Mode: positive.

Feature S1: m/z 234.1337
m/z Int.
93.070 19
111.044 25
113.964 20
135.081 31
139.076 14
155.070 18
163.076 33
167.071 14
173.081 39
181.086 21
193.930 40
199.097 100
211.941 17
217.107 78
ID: Ion C10H20NO5+, likely [M+NH4]+ of C10H16O5; structure open. Estimated probability 0.93. RT 64 s.
Assigned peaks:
93.070 C7H9+
111.044 C6H7O2+
135.081 C9H11O+ loss of CH9NO4
139.076 C8H11O2+ loss of C2H9NO3
155.070 C8H11O3+ loss of C2H9NO2
163.076 C10H11O2+ loss of H9NO3
167.071 C9H11O3+ loss of CH9NO2
173.081 C8H13O4+ loss of C2H7NO
181.086 C10H13O3+ loss of 2 H2O + NH3
199.097 C10H15O4+ loss of H2O + NH3
217.107 C10H17O5+ loss of NH3
Ranked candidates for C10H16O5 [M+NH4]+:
Decarestrictine M, CC(O)CC1OC(=O)CC2CC(O)C1O2: 0.11
CC1CC(C(O)CC2OCCO2)OC1=O: 0.05
none of these: 0.84

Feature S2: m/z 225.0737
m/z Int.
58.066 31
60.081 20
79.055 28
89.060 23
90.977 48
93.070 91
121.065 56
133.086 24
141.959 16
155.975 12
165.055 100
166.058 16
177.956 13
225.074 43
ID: The ion is C9H14NaO5+. Another ion of the same compound would help confirm this. Estimated probability 0.96. RT 65 s.
Assigned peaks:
79.055 C6H7+
89.060 C4H9O2+
93.070 C7H9+
121.065 C8H9O+
133.086 C6H13O3+ loss of C3HNaO2
165.055 C9H9O3+ loss of H5NaO2
225.074 C9H14NaO5+ precursor

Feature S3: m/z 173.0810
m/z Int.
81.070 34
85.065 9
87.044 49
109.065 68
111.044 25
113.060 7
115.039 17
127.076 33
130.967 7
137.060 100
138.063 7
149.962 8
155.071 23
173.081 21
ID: The ion is C8H13O4+. Estimated probability 0.97. RT 74 s.
Assigned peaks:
81.070 C6H9+ loss of C2H4O4
85.065 C5H9O+ loss of C3H4O3
87.044 C4H7O2+ loss of C4H6O2
109.065 C7H9O+ loss of CH2O2 + H2O
111.044 C6H7O2+ loss of C2H6O2
113.060 C6H9O2+ loss of C2H4O2
115.039 C5H7O3+ loss of C3H6O
127.076 C7H11O2+ loss of CH2O2
137.060 C8H9O2+ loss of 2 H2O
155.071 C8H11O3+ loss of H2O
173.081 C8H13O4+ precursor

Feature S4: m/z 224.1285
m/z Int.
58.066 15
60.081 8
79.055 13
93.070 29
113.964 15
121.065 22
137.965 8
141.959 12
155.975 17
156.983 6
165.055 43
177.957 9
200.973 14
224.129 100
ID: The ion is C12H18NO3+. Estimated probability 1.00. RT 75 s.
Assigned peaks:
58.066 C3H8N+
60.081 C3H10N+
79.055 C6H7+
93.070 C7H9+
121.065 C8H9O+
165.055 C9H9O3+ loss of C3H9N
224.129 C12H18NO3+ precursor

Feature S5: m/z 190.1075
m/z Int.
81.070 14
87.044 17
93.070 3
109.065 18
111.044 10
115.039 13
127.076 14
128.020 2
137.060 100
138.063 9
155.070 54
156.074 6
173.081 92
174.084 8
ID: The ion is C8H16NO4+. Estimated probability 1.00. RT 82 s.
Assigned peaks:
81.070 C6H9+
87.044 C4H7O2+
109.065 C7H9O+ loss of CH7NO3
111.044 C6H7O2+ loss of C2H9NO2
115.039 C5H7O3+ loss of C3H9NO
127.076 C7H11O2+ loss of CH5NO2
137.060 C8H9O2+ loss of 2 H2O + NH3
155.070 C8H11O3+ loss of H2O + NH3
173.081 C8H13O4+ loss of NH3

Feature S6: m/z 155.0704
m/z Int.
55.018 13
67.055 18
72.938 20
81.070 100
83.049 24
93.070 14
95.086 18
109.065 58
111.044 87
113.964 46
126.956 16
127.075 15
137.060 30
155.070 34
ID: The ion is C8H11O3+. Estimated probability 1.00. RT 82 s.
Assigned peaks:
55.018 C3H3O+
67.055 C5H7+ loss of C3H4O3
81.070 C6H9+ loss of C2H2O3
83.049 C5H7O+ loss of C3H4O2
93.070 C7H9+ loss of CH2O3
109.065 C7H9O+ loss of CH2O2
111.044 C6H7O2+ loss of C2H4O
127.075 C7H11O2+ loss of CO
137.060 C8H9O2+ loss of H2O
155.070 C8H11O3+ precursor

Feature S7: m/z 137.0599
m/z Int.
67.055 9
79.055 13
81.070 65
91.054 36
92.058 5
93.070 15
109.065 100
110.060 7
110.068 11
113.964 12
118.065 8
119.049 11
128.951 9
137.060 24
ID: The ion is C8H9O2+. Estimated probability 1.00. Co-elutes with S5, which gives this ion as a fragment: possibly formed in the source. RT 83 s.
Assigned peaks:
67.055 C5H7+ loss of C3H2O2
79.055 C6H7+ loss of C2H2O2
81.070 C6H9+ loss of C2O2
91.054 C7H7+ loss of CH2O2
93.070 C7H9+ loss of CO2
109.065 C7H9O+ loss of CO
119.049 C8H7O+ loss of H2O
137.060 C8H9O2+ precursor

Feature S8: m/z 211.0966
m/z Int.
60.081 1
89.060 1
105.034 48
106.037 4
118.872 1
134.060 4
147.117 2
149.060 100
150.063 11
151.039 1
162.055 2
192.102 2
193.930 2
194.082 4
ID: Ion C11H15O4+, likely [M+H]+ of C11H14O4; structure open. Estimated probability 0.99. RT 90 s.
Assigned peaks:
105.034 C7H5O+
149.060 C9H9O2+ loss of C2H6O2
Ranked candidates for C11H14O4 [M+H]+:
2-(2-Hydroxyethoxy)ethyl benzoate, O=C(OCCOCCO)c1ccccc1: 0.57
none of these: 0.43

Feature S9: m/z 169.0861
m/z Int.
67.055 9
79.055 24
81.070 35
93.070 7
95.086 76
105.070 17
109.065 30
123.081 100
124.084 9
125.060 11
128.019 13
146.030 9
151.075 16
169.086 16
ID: The ion is C9H13O3+. Estimated probability 1.00. RT 100 s.
Assigned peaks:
67.055 C5H7+
79.055 C6H7+ loss of C3H6O3
81.070 C6H9+ loss of C3H4O3
93.070 C7H9+ loss of C2H4O3
95.086 C7H11+ loss of C2H2O3
105.070 C8H9+ loss of CH2O2 + H2O
109.065 C7H9O+ loss of C2H4O2
123.081 C8H11O+ loss of CH2O2
125.060 C7H9O2+ loss of C2H4O
151.075 C9H11O2+ loss of H2O
169.086 C9H13O3+ precursor

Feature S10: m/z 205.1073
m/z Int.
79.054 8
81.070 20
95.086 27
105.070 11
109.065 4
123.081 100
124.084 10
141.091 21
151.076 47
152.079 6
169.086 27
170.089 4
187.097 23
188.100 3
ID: Ion C9H17O5+, likely [M+H]+ of C9H16O5; structure open. Estimated probability 0.97. RT 101 s.
Assigned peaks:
79.054 C6H7+
81.070 C6H9+
95.086 C7H11+
105.070 C8H9+
123.081 C8H11O+ loss of CH6O4
141.091 C8H13O2+ loss of CH2O2 + H2O
151.076 C9H11O2+ loss of 3 H2O
169.086 C9H13O3+ loss of 2 H2O
187.097 C9H15O4+ loss of H2O

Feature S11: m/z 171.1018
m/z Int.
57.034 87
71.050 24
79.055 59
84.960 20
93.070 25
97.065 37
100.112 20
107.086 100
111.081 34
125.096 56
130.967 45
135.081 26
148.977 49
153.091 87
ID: Ion C9H15O3+, likely [M+H]+ of C9H14O3; structure open. Estimated probability 0.97. RT 110 s.
Assigned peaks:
57.034 C3H5O+
71.050 C4H7O+
79.055 C6H7+ loss of C3H8O3
93.070 C7H9+ loss of C2H6O3
97.065 C6H9O+ loss of C3H6O2
107.086 C8H11+ loss of CH2O2 + H2O
111.081 C7H11O+ loss of C2H4O2
125.096 C8H13O+ loss of CH2O2
135.081 C9H11O+ loss of 2 H2O
153.091 C9H13O2+ loss of H2O

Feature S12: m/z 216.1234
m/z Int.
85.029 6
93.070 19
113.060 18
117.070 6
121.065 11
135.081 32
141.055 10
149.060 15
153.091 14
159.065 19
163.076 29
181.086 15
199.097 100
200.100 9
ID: The ion is C10H18NO4+. Estimated probability 1.00. RT 113 s.
Assigned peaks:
85.029 C4H5O2+
93.070 C7H9+
113.060 C6H9O2+
117.070 C9H9+ loss of CH9NO4
121.065 C8H9O+ loss of C2H9NO3
135.081 C9H11O+ loss of CH7NO3
141.055 C7H9O3+ loss of C3H9NO
149.060 C9H9O2+ loss of CH9NO2
153.091 C9H13O2+ loss of CH5NO2
159.065 C7H11O4+ loss of C3H7N
163.076 C10H11O2+ loss of 2 H2O + NH3
181.086 C10H13O3+ loss of H2O + NH3
199.097 C10H15O4+ loss of NH3

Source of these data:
Organism: Mus musculus
Mass spectrometer: Q Exactive
Sample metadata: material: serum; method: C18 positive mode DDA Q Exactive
Study: Maternal Infant Mouse Antibiotics
